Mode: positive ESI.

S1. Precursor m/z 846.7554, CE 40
{"ions": [[67.0551,50,"C5H7+"],[69.0708,40,"C5H9+"],[79.0551,22,"C6H7+"],[81.0707,54,"C6H9+"],[83.0863,28,"C6H11+"],[93.0706,24,"C7H9+"],[95.0863,43,"C7H11+"],[97.1019,15,"C7H13+"],[107.0861,12,"C8H11+"],[109.1017,14,"C8H13+"],[121.1017,23,"C9H13+"],[135.1172,17,"C10H15+"],[311.2584,13],[339.2901,14],[547.4735,46],[549.4888,30],[573.4890,15],[575.5047,100]]}
Annotation: [M+NH4]+ of TG 50:3, C53H96O6 (rule-based lipid annotation). tR 10.3 min.

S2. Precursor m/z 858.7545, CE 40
{"ions": [[67.0552,100,"C5H7+"],[69.0708,65,"C5H9+"],[71.0864,31,"C5H11+"],[79.0551,60,"C6H7+"],[81.0707,100,"C6H9+"],[83.0864,42,"C6H11+"],[91.0550,34,"C7H7+"],[93.0706,66,"C7H9+"],[95.0863,91,"C7H11+"],[97.1020,26,"C7H13+"],[107.0862,32,"C8H11+"],[109.1018,35,"C8H13+"],[121.1017,48,"C9H13+"],[135.1172,29,"C10H15+"],[311.2583,26],[549.4889,56],[561.4897,43,"C36H65O4+"],[587.5050,44]]}
Annotation: Level 3: TG 51:4 | C54H96O6 | [M+NH4]+. Sum composition; the individual chains are not resolved. tR 10.2 min.

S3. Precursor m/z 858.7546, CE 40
{"ions": [[67.0552,92,"C5H7+"],[69.0708,55,"C5H9+"],[71.0864,25,"C5H11+"],[79.0551,63,"C6H7+"],[81.0708,100,"C6H9+"],[83.0864,45,"C6H11+"],[91.0551,41,"C7H7+"],[93.0707,63,"C7H9+"],[95.0864,76,"C7H11+"],[107.0861,32,"C8H11+"],[109.1018,33,"C8H13+"],[121.1016,51,"C9H13+"],[135.1171,27,"C10H15+"],[313.2746,31],[535.4753,24,"C34H63O4+"],[549.4890,71],[561.4890,24],[587.5046,42]]}
Annotation: triacylglycerol; TG 51:4; C54H96O6; [M+NH4]+. tR 10.2 min.

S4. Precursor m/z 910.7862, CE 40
{"ions": [[67.0551,92,"C5H7+"],[69.0708,53,"C5H9+"],[79.0550,54,"C6H7+"],[81.0707,100,"C6H9+"],[83.0863,33,"C6H11+"],[91.0550,48,"C7H7+"],[93.0706,60,"C7H9+"],[95.0863,73,"C7H11+"],[105.0706,26,"C8H9+"],[107.0860,31,"C8H11+"],[109.1017,28,"C8H13+"],[119.0859,19,"C9H11+"],[121.1017,42,"C9H13+"],[135.1169,26,"C10H15+"],[573.4906,24,"C37H65O4+"],[575.5043,31],[613.5179,23],[639.5361,40]]}
Annotation: Lipid: TG 55:6 (C58H100O6, [M+NH4]+). tR 10.2 min.

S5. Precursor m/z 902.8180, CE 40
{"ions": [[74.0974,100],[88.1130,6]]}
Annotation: Composition C57H108NO6+; not identified further. Likely class: Glycerolipids. tR 10.1 min.

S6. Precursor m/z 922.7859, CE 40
{"ions": [[67.0552,100,"C5H7+"],[69.0708,59,"C5H9+"],[79.0551,66,"C6H7+"],[81.0707,97,"C6H9+"],[83.0863,38,"C6H11+"],[91.0550,70,"C7H7+"],[93.0706,62,"C7H9+"],[95.0863,84,"C7H11+"],[105.0706,34,"C8H9+"],[107.0862,29,"C8H11+"],[109.1018,33,"C8H13+"],[121.1017,40,"C9H13+"],[131.0859,28,"C10H11+"],[135.1173,27,"C10H15+"],[549.4888,62],[575.5045,82],[623.5046,35],[651.5374,38,"C43H71O4+"]]}
Annotation: Lipid: TG 56:7 (C59H100O6, [M+NH4]+). tR 10.2 min.

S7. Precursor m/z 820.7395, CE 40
{"ions": [[57.0708,49,"C4H9+"],[67.0552,58,"C5H7+"],[69.0708,59,"C5H9+"],[71.0864,26,"C5H11+"],[79.0552,21,"C6H7+"],[81.0707,61,"C6H9+"],[83.0864,35,"C6H11+"],[93.0707,25,"C7H9+"],[95.0863,51,"C7H11+"],[97.1020,21,"C7H13+"],[107.0861,13,"C8H11+"],[109.1019,20,"C8H13+"],[121.1017,19,"C9H13+"],[135.1171,14,"C10H15+"],[521.4575,69],[547.4729,39],[549.4892,100],[575.5046,44]]}
Annotation: Level 3: TG 48:2 | C51H94O6 | [M+NH4]+. tR 10.1 min.

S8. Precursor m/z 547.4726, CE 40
{"ions": [[55.0552,39,"C4H7+"],[57.0708,17,"C4H9+"],[67.0552,48,"C5H7+"],[69.0708,46,"C5H9+"],[79.0551,20,"C6H7+"],[81.0707,52,"C6H9+"],[83.0864,30,"C6H11+"],[93.0707,24,"C7H9+"],[95.0863,39,"C7H11+"],[97.1020,16,"C7H13+"],[107.0862,12,"C8H11+"],[109.1018,13,"C8H13+"],[111.0812,10,"C7H11O+"],[121.1017,29,"C9H13+"],[135.1172,19,"C10H15+"],[237.2216,13],[311.2586,20],[547.4738,100,"C35H63O4+ (precursor)"]]}
Annotation: Composition C35H63O4+; not identified further. Likely class: Glycerolipids. tR 10.2 min.

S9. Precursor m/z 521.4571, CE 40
{"ions": [[55.0552,31,"C4H7+"],[57.0708,45,"C4H9+"],[67.0551,38,"C5H7+"],[69.0708,34,"C5H9+"],[71.0864,27,"C5H11+"],[79.0552,17,"C6H7+"],[81.0707,44,"C6H9+"],[83.0864,23,"C6H11+"],[85.1021,13,"C6H13+"],[93.0707,15,"C7H9+"],[95.0863,41,"C7H11+"],[97.1020,13,"C7H13+"],[107.0863,8,"C8H11+"],[109.1018,17,"C8H13+"],[121.1018,15,"C9H13+"],[135.1172,11,"C10H15+"],[285.2428,16],[521.4552,100,"C33H61O4+ (precursor)"]]}
Annotation: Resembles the [M+H-H2O]+ spectrum of DG 34:1 (m/z 577.5190); the precursor differs by -C4H8. That gives C33H61O4+. The scaffold is a hypothesis. May be an in-source fragment of S7. tR 10.2 min.

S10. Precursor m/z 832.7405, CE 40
{"ions": [[67.0552,97,"C5H7+"],[69.0708,58,"C5H9+"],[71.0865,53,"C5H11+"],[79.0550,45,"C6H7+"],[81.0707,100,"C6H9+"],[83.0863,33,"C6H11+"],[93.0707,52,"C7H9+"],[95.0863,98,"C7H11+"],[107.0859,29,"C8H11+"],[109.1016,37,"C8H13+"],[121.1019,41,"C9H13+"],[135.1174,31,"C10H15+"],[523.4743,47,"C33H63O4+"],[535.4738,30,"C34H63O4+"],[559.4742,28,"C36H63O4+"],[561.4893,35],[563.5048,46],[577.5203,32]]}
Annotation: triacylglycerol; TG 49:3; C52H94O6; [M+NH4]+. tR 10.2 min.

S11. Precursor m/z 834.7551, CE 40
{"ions": [[67.0551,60,"C5H7+"],[69.0708,67,"C5H9+"],[71.0864,19,"C5H11+"],[79.0551,20,"C6H7+"],[81.0708,74,"C6H9+"],[83.0864,41,"C6H11+"],[93.0707,22,"C7H9+"],[95.0863,79,"C7H11+"],[97.1020,25,"C7H13+"],[107.0862,13,"C8H11+"],[109.1018,33,"C8H13+"],[121.1017,23,"C9H13+"],[135.1169,16,"C10H15+"],[535.4739,86,"C34H63O4+"],[547.4724,35],[563.5049,100],[575.5048,41],[603.5388,10,"C39H71O4+"]]}
Annotation: Level 3: TG 49:2 | C52H96O6 | [M+NH4]+. Only the total of carbons and double bonds is known. tR 10.2 min.

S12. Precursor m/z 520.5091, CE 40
{"ions": [[55.0552,23,"C4H7+"],[57.0710,11,"C4H9+"],[67.0551,22,"C5H7+"],[69.0708,16,"C5H9+"],[79.0552,16,"C6H7+"],[81.0706,13,"C6H9+"],[82.0659,17,"C5H8N+"],[83.0865,13,"C6H11+"],[93.0710,10,"C7H9+"],[95.0863,13,"C7H11+"],[96.0818,8,"C6H10N+"],[97.1022,8,"C7H13+"],[135.1179,8,"C10H15+"],[264.2690,100],[280.2638,24],[282.2805,7,"C18H36NO+"],[502.4995,48],[520.5112,60,"C34H66NO2+ (precursor)"]]}
Annotation: ceramide; Cer 18:1;O2/16:0; C34H67NO3; [M+H-H2O]+. tR 10.2 min.

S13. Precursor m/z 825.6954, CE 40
{"ions": [[67.0551,17,"C5H7+"],[69.0708,16,"C5H9+"],[71.0864,10,"C5H11+"],[79.0552,6,"C6H7+"],[81.0708,22,"C6H9+"],[83.0865,12,"C6H11+"],[85.1021,5,"C6H13+"],[93.0708,7,"C7H9+"],[95.0863,15,"C7H11+"],[97.1020,6,"C7H13+"],[109.1020,8,"C8H13+"],[121.1016,9,"C9H13+"],[135.1175,7,"C10H15+"],[301.8080,6],[549.4905,5],[569.4557,8],[571.4711,16],[825.6967,100,"C51H94NaO6+ (precursor)"]]}
Annotation: Best ion formula, uncertain: C51H94NaO6+. tR 10.2 min.

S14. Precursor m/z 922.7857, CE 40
{"ions": [[67.0552,100,"C5H7+"],[69.0708,59,"C5H9+"],[79.0551,64,"C6H7+"],[81.0708,98,"C6H9+"],[83.0864,38,"C6H11+"],[91.0550,66,"C7H7+"],[93.0707,65,"C7H9+"],[95.0863,80,"C7H11+"],[105.0705,38,"C8H9+"],[107.0862,30,"C8H11+"],[109.1018,30,"C8H13+"],[121.1017,40,"C9H13+"],[131.0859,28,"C10H11+"],[135.1173,28,"C10H15+"],[549.4893,32],[575.5044,45],[623.5060,40,"C41H67O4+"],[651.5359,52]]}
Annotation: Lipid: TG 56:7 (C59H100O6, [M+NH4]+). tR 10.1 min.

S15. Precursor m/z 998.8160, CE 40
{"ions": [[69.0708,23,"C5H9+"],[79.0551,65,"C6H7+"],[81.0707,65,"C6H9+"],[91.0551,100,"C7H7+"],[93.0706,60,"C7H9+"],[95.0863,51,"C7H11+"],[105.0705,48,"C8H9+"],[107.0861,23,"C8H11+"],[109.1018,24,"C8H13+"],[117.0704,36,"C9H9+"],[119.0863,31,"C9H11+"],[121.1017,24,"C9H13+"],[131.0860,33,"C10H11+"],[133.1017,19,"C10H13+"],[144.1752,28],[145.1017,19,"C11H13+"],[651.5346,22],[653.5528,84,"C43H73O4+"]]}
Annotation: Composition C65H108NO6+; not identified further. Likely class: Glycerolipids. tR 10.2 min.

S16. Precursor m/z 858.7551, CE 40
{"ions": [[67.0552,88,"C5H7+"],[69.0708,61,"C5H9+"],[79.0551,42,"C6H7+"],[81.0708,100,"C6H9+"],[83.0864,35,"C6H11+"],[91.0550,22,"C7H7+"],[93.0707,48,"C7H9+"],[95.0863,79,"C7H11+"],[97.1020,23,"C7H13+"],[107.0862,25,"C8H11+"],[109.1018,30,"C8H13+"],[121.1017,41,"C9H13+"],[135.1173,25,"C10H15+"],[521.4583,19,"C33H61O4+"],[547.4728,29],[561.4897,50,"C36H65O4+"],[573.4899,27,"C37H65O4+"],[587.5048,59]]}
Annotation: Level 3: TG 51:4 | C54H96O6 | [M+NH4]+. tR 10.1 min.

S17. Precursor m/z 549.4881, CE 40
{"ions": [[55.0552,27,"C4H7+"],[57.0708,44,"C4H9+"],[67.0551,34,"C5H7+"],[69.0708,32,"C5H9+"],[71.0864,25,"C5H11+"],[79.0551,12,"C6H7+"],[81.0707,38,"C6H9+"],[83.0864,24,"C6H11+"],[85.1020,13,"C6H13+"],[93.0707,14,"C7H9+"],[95.0863,37,"C7H11+"],[97.1019,14,"C7H13+"],[109.1018,15,"C8H13+"],[121.1017,14,"C9H13+"],[123.1173,7,"C9H15+"],[135.1172,10,"C10H15+"],[313.2743,10],[549.4886,100,"C35H65O4+ (precursor)"]]}
Annotation: Composition C35H65O4+; not identified further. tR 10.2 min.

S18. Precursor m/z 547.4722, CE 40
{"ions": [[55.0552,42,"C4H7+"],[57.0708,12,"C4H9+"],[67.0552,49,"C5H7+"],[69.0708,50,"C5H9+"],[79.0551,20,"C6H7+"],[81.0707,53,"C6H9+"],[83.0864,29,"C6H11+"],[93.0706,23,"C7H9+"],[95.0863,40,"C7H11+"],[97.1019,16,"C7H13+"],[107.0861,12,"C8H11+"],[109.1018,15,"C8H13+"],[121.1017,22,"C9H13+"],[123.1172,7,"C9H15+"],[135.1172,16,"C10H15+"],[237.2216,13],[311.2595,6,"C19H35O3+"],[547.4736,100,"C35H63O4+ (precursor)"]]}
Annotation: Composition C35H63O4+; not identified further. Likely class: Glycerolipids. tR 10.1 min.

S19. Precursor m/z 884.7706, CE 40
{"ions": [[67.0551,93,"C5H7+"],[69.0708,57,"C5H9+"],[79.0551,53,"C6H7+"],[81.0707,100,"C6H9+"],[83.0863,36,"C6H11+"],[91.0550,29,"C7H7+"],[93.0706,57,"C7H9+"],[95.0863,77,"C7H11+"],[97.1020,19,"C7H13+"],[107.0861,31,"C8H11+"],[109.1018,27,"C8H13+"],[121.1018,43,"C9H13+"],[135.1172,27,"C10H15+"],[547.4732,40],[575.5060,25,"C37H67O4+"],[585.4882,20],[587.5052,28],[613.5204,67]]}
Annotation: Level 3: TG 53:5 | C56H98O6 | [M+NH4]+. tR 10.1 min.

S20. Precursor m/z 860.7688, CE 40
{"ions": [[67.0551,96,"C5H7+"],[69.0707,75,"C5H9+"],[79.0554,44,"C6H7+"],[81.0708,100,"C6H9+"],[83.0864,46,"C6H11+"],[93.0707,53,"C7H9+"],[95.0863,67,"C7H11+"],[97.1020,22,"C7H13+"],[107.0862,25,"C8H11+"],[109.1014,36,"C8H13+"],[121.1015,51,"C9H13+"],[135.1174,22,"C10H15+"],[301.8080,21],[547.4734,33],[550.4934,21],[561.4854,34],[575.5026,26],[589.5192,65]]}
Annotation: Composition C54H102NO6+; not identified further. Likely class: Glycerolipids. tR 10.2 min.

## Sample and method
Organism or sample type: Homo sapiens
Acquired on: Thermo Q Exactive HF hybrid Orbitrap
Sample metadata: material: A549 cells; treatment: mock infection (DMEM only); strain: A549; time: 4 days
Title: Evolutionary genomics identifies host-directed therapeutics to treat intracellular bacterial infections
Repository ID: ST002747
